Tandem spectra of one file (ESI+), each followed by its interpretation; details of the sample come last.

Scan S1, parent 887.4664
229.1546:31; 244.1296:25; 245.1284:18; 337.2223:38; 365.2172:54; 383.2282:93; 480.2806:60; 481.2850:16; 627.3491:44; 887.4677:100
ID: Likely formula C46H62N8O10 ([M+H]+, ion C46H63N8O10+). Likely class: Carboxylic acids and derivatives. Confidence 0.92. Retention 301 s.
Annotated peaks: 229.1546 C11H21N2O3+; 245.1284 C14H17N2O2+; 887.4677 C46H63N8O10+ precursor
Ranked candidates for C46H62N8O10 [M+H]+: CCC(C)C(NC(=O)C1CCCN1C(=O)CNC(=O)C1CCCN1C(=O)C(Cc1ccccc1)NC(=O)C1CCCN1C(=O)C(N)Cc1ccc(O)cc1)C(=O)N1CCCC1C(=O)O: 38%; CC(C)CC(NC(=O)C1CCCN1C(=O)CNC(=O)C1CCCN1C(=O)C(Cc1ccccc1)NC(=O)C1CCCN1C(=O)C(N)Cc1ccc(O)cc1)C(=O)N1CCCC1C(=O)O (in silico): 3%; something else: 59%

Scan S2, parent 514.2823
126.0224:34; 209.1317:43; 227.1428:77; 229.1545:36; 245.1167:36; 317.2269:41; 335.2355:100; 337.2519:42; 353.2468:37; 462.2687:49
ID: The ion is C26H44NO7S+. Likely class: Steroids and steroid derivatives. Confidence 1.00. Retention 376 s.
Annotated peaks: 126.0224 C2H8NO3S+; 209.1317 C16H17+; 227.1428 C16H19O+; 245.1167 C15H17O3+; 335.2355 C24H31O+; 337.2519 C24H33O+; 353.2468 C24H33O2+

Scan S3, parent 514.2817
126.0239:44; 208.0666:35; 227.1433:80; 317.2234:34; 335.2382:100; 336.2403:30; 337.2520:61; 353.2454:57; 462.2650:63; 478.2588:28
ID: The ion is C26H44NO7S+. Likely class: Steroids and steroid derivatives. Confidence 0.99. Retention 439 s.
Annotated peaks: 227.1433 C16H19O+; 317.2234 C24H29+; 335.2382 C21H35OS+; 337.2520 C24H33O+; 353.2454 C24H33O2+; 478.2588 C26H40NO5S+

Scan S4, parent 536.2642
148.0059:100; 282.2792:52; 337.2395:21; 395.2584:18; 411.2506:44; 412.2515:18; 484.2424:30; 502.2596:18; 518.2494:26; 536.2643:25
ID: Likely formula C26H43NO7S ([M+Na]+, ion C26H43NNaO7S+). Likely class: Steroids and steroid derivatives. Confidence 0.95. Retention 535 s.
Annotated peaks: 148.0059 C4H6NO3S+; 282.2792 C18H36NO+; 337.2395 C17H37O4S+; 536.2643 C26H43NNaO7S+ precursor

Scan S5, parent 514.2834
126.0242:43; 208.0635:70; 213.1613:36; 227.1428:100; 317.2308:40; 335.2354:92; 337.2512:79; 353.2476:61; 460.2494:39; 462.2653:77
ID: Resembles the [M+H-H2O]+ spectrum of Taurocholic acid (CC(CCC(=O)NCCS(=O)(=O)O)C1CCC2C3C(O)CC4CC(O)CCC4(C)C3CC(O)C12C, m/z 498.2884); the precursor differs by +O. That gives C26H44NO7S+. The formula is firmer than the structure. Retention 792 s.
Annotated peaks: 208.0635 C7H14NO4S+; 227.1428 C16H19O+; 335.2354 C24H31O+; 337.2512 C24H33O+

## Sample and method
Source: Cutibacterium acnes
Mass spectrometer: maXis
Treatment: monoculture
Setting: anaerobic culture
Method: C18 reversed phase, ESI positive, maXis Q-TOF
Strain: KPA171202
Material: culture supernatant XAD16 extract
Medium: BHI liquid medium
Dataset: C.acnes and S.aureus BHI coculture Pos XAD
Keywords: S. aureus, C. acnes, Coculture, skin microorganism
